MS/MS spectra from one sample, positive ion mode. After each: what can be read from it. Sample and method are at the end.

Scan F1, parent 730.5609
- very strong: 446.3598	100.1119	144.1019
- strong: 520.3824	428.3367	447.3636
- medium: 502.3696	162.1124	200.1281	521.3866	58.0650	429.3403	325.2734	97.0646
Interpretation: [M+H]+ of DGTS 34:5, C44H75NO7 (rule-based lipid annotation). Eluted at 1225 s.
Fragment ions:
- 58.0650 = C3H8N+
- 97.0646 = C6H9O+
- 100.1119 = C6H14N+
- 144.1019 = C7H14NO2+
- 162.1124 = C7H16NO3+
- 200.1281 = C10H18NO3+
- 325.2734 = C20H37O3+
- 428.3367 = C24H46NO5+

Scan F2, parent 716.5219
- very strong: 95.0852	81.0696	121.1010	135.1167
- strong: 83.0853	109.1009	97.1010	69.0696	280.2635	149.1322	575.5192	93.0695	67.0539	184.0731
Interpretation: Likely formula C39H74NO8P ([M+H]+, ion C39H75NO8P+). Class: Glycerophospholipids. (p = 0.99). Eluted at 1319 s.
Fragment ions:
- 67.0539 = C5H7+
- 69.0696 = C5H9+
- 81.0696 = C6H9+
- 83.0853 = C6H11+
- 93.0695 = C7H9+
- 95.0852 = C7H11+
- 97.1010 = C7H13+
- 109.1009 = C8H13+
- 121.1010 = C9H13+
- 135.1167 = C10H15+
- 149.1322 = C11H17+
- 184.0731 = C5H15NO4P+
- 280.2635 = C18H34NO+

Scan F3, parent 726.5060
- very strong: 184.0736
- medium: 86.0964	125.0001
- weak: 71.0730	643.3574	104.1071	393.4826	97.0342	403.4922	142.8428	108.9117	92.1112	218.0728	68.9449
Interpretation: Fragments are those of a phosphatidylcholine. Mass fits PC 32:4, C40H72NO8P, as [M+H]+. Eluted at 1306 s.
Fragment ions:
- 86.0964 = C5H12N+
- 125.0001 = C2H6O4P+
- 184.0736 = C5H15NO4P+

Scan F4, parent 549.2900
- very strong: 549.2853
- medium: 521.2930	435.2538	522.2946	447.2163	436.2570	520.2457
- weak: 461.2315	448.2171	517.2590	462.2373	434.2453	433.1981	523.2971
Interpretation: Not annotated. Eluted at 1334 s.

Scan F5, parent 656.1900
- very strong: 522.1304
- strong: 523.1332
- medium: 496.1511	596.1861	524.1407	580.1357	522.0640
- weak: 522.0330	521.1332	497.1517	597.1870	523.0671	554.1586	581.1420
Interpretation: Not annotated. Eluted at 1279 s.

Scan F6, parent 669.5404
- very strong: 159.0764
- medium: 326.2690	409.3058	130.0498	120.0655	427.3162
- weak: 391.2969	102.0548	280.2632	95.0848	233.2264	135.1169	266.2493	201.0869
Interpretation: Likely formula C38H72N2O7 ([M+H]+, ion C38H73N2O7+). Class: Carboxylic acids and derivatives. (p = 0.95). Eluted at 1451 s.
Fragment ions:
- 120.0655 = C4H10NO3+
- 130.0498 = C5H8NO3+
- 159.0764 = C6H11N2O3+
- 326.2690 = C19H36NO3+
- 409.3058 = C23H41N2O4+
- 427.3162 = C23H43N2O5+
Candidates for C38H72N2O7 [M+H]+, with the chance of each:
- 0.16 CC(C)CCCCCCCCCCCC(=O)OC(CCCCCCCCCCCC(C)C)CC(=O)NCC(=O)NC(C(=O)O)C(C)O
- 0.84 not listed

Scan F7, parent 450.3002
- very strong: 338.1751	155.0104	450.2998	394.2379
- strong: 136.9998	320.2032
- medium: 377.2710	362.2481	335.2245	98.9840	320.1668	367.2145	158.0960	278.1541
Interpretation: The ion is C29H40NO3+. (p = 0.94). Eluted at 1206 s.
Fragment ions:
- 158.0960 = C11H12N+
- 278.1541 = C19H20NO+ (loss of C10H20O2)
- 335.2245 = C23H29NO+•
- 338.1751 = C21H24NO3+ (loss of C8H16)
- 362.2481 = C25H32NO+ (loss of C4H8O2)
- 367.2145 = C23H29NO3+•
- 377.2710 = C26H35NO+•
- 394.2379 = C25H32NO3+ (loss of C4H8)
- 450.2998 = C29H40NO3+ (precursor)

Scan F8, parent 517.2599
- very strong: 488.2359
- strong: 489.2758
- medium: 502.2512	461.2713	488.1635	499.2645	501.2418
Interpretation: Not annotated. Eluted at 1438 s.

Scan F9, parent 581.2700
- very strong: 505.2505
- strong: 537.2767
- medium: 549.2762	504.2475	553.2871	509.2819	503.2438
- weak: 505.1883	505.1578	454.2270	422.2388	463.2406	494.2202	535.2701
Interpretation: Unassigned. Eluted at 1334 s.

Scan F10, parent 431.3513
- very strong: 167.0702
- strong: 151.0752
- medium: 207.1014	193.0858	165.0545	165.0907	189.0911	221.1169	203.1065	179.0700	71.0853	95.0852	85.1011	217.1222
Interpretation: The ion is C28H47O3+. Class: Prenol lipids. (p = 0.99). Eluted at 1404 s.
Fragment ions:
- 71.0853 = C5H11+
- 85.1011 = C6H13+
- 95.0852 = C7H11+
- 151.0752 = C9H11O2+
- 165.0545 = C9H9O3+
- 165.0907 = C10H13O2+
- 167.0702 = C9H11O3+
- 179.0700 = C10H11O3+
- 189.0911 = C12H13O2+
- 193.0858 = C11H13O3+
- 203.1065 = C13H15O2+
- 207.1014 = C12H15O3+
- 217.1222 = C14H17O2+
- 221.1169 = C13H17O3+

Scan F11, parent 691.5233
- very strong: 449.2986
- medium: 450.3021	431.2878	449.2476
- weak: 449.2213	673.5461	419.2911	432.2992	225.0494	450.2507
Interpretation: Likely formula C38H72N2O7 ([M+Na]+, ion C38H72N2NaO7+). (p = 0.91). Eluted at 1452 s.
Fragment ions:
- 431.2878 = C23H40N2NaO4+
- 449.2986 = C23H42N2NaO5+
Candidates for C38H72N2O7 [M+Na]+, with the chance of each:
- 0.10 CC(C)CCCCCCCCCCCC(=O)OC(CCCCCCCCCCCC(C)C)CC(=O)NCCC(=O)NC(CO)C(=O)O
- 0.10 COC(=O)C(CO)NC(=O)CNC(=O)CC(CCCCCCCCCCCC(C)C)OC(=O)CCCCCCCCCCCC(C)C (in silico)
- 0.04 CC(C)CCCCCCCCCCCC(=O)OC(CCCCCCCCCCCC(C)C)CC(=O)NCC(=O)NC(C(=O)O)C(C)O
- 0.03 CC(C)CCCCCCCCCCCCC(CC(=O)NCC(=O)NC(CO)C(=O)O)OC(=O)CCCCCCCCCCCC(C)C (in silico)
- 0.73 not listed

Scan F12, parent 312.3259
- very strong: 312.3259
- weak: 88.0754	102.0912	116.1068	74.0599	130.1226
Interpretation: Likely formula C20H41NO ([M+H]+, ion C20H42NO+). Class: Fatty Acyls. (p = 0.98). Eluted at 1327 s.
Fragment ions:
- 74.0599 = C3H8NO+
- 88.0754 = C4H10NO+
- 102.0912 = C5H12NO+
- 116.1068 = C6H14NO+ (loss of C14H28)
- 130.1226 = C7H16NO+ (loss of C13H26)
- 312.3259 = C20H42NO+ (precursor)
Candidates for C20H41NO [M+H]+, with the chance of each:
- 0.50 Icosanamide, CCCCCCCCCCCCCCCCCCCC(N)=O
- 0.04 3,7,11,15-tetramethylhexadecanamide, CC(C)CCCC(C)CCCC(C)CCCC(C)CC(N)=O
- 0.46 not listed

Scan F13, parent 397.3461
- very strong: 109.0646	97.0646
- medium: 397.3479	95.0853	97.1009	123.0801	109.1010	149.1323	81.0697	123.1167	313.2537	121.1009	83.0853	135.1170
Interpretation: Level 3: related to the [M+H]+ ion of Brassicasterol, CC(C)C(C)C=CC(C)C1CCC2C3CC=C4CC(O)CCC4(C)C3CCC12C, with -H2 (-2.0157 Da). That gives C28H44O ([M+H]+). Likely change: two fewer hydrogens (one more ring or double bond). The scaffold is a hypothesis. Eluted at 1405 s.
Fragment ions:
- 81.0697 = C6H9+
- 83.0853 = C6H11+
- 95.0853 = C7H11+
- 97.0646 = C6H9O+
- 97.1009 = C7H13+
- 109.0646 = C7H9O+
- 121.1009 = C9H13+
- 123.0801 = C8H11O+
- 123.1167 = C9H15+
- 135.1170 = C10H15+
- 149.1323 = C11H17+
- 397.3479 = C28H45O+ (precursor)

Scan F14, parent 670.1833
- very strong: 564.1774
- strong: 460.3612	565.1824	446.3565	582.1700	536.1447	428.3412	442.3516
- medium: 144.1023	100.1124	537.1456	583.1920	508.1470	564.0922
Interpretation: Not annotated. Eluted at 1251 s.

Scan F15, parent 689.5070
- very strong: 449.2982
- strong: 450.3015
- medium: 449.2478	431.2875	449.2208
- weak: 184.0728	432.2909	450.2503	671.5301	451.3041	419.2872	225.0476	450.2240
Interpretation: Likely formula C38H70N2O7 ([M+Na]+, ion C38H70N2NaO7+). Class: Carboxylic acids and derivatives. (p = 0.95). Eluted at 1401 s.
Fragment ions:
- 431.2875 = C23H40N2NaO4+
- 449.2982 = C23H42N2NaO5+
Candidates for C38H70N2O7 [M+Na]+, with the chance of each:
- 0.30 COC(=O)C(CO)NC(=O)CNC(=O)CC(CCCCCCCCCCCC(C)C)OC(=O)CCC=CCCCCCCCC(C)C
- 0.12 CCCCCC=CCCCCCCCC(=O)OC(CCCCCCCCC)CCCCCCCC(=O)NCC(=O)NC(CO)C(=O)O
- 0.04 CC(C)CCCCCCCC=CCCC(=O)OC(CCCCCCCCCCCC(C)C)CC(=O)NCCC(=O)NC(CO)C(=O)O (in silico)
- 0.54 not listed

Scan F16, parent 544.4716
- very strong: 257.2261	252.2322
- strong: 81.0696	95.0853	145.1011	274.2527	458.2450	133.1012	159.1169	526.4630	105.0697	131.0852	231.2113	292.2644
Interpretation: The ion is C35H62NO3+. (p = 0.97). Eluted at 1371 s.
Fragment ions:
- 81.0696 = C6H9+
- 95.0853 = C7H11+
- 105.0697 = C8H9+
- 131.0852 = C10H11+
- 133.1012 = C10H13+
- 145.1011 = C11H13+
- 159.1169 = C12H15+
- 231.2113 = C17H27+
- 252.2322 = C16H30NO+
- 257.2261 = C19H29+
- 274.2527 = C19H32N+
- 526.4630 = C35H60NO2+ (loss of H2O)

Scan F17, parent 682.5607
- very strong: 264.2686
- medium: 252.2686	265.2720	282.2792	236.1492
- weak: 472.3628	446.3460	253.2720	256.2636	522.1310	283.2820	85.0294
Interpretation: Likely formula C40H77NO8 ([M+H-H2O]+, ion C40H76NO7+). Class: Sphingolipids. (p = 0.97). Eluted at 1344 s.
Fragment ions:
- 236.1492 = C10H22NO5+
- 252.2686 = C17H34N+
- 264.2686 = C18H34N+
- 282.2792 = C18H36NO+

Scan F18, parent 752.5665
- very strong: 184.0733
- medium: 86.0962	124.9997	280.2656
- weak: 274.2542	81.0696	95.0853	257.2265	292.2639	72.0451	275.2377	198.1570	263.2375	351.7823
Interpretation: Unknown. Eluted at 1360 s.

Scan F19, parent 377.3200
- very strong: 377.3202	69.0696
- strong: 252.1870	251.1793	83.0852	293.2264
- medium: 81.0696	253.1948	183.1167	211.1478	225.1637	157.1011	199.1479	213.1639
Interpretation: The ion is C28H41+. Class: Steroids and steroid derivatives. (p = 1.00). Eluted at 1388 s.
Fragment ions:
- 69.0696 = C5H9+
- 81.0696 = C6H9+
- 83.0852 = C6H11+
- 157.1011 = C12H13+
- 183.1167 = C14H15+ (loss of C14H26)
- 199.1479 = C15H19+ (loss of C13H22)
- 211.1478 = C16H19+ (loss of C12H22)
- 213.1639 = C16H21+ (loss of C12H20)
- 225.1637 = C17H21+ (loss of C11H20)
- 251.1793 = C19H23+ (loss of C9H18)
- 252.1870 = C19H24+•
- 253.1948 = C19H25+ (loss of C9H16)
- 293.2264 = C22H29+ (loss of C6H12)
- 377.3202 = C28H41+ (precursor)

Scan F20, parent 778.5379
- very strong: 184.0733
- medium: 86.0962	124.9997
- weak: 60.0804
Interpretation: Likely formula C44H76NO8P ([M+H]+, ion C44H77NO8P+). Class: Glycerophospholipids. (p = 0.97). Eluted at 1397 s.
Fragment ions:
- 86.0962 = C5H12N+
- 124.9997 = C2H6O4P+
- 184.0733 = C5H15NO4P+

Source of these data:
Source given for the study: environmental samples
Acquired on: Q Exactive
Preparation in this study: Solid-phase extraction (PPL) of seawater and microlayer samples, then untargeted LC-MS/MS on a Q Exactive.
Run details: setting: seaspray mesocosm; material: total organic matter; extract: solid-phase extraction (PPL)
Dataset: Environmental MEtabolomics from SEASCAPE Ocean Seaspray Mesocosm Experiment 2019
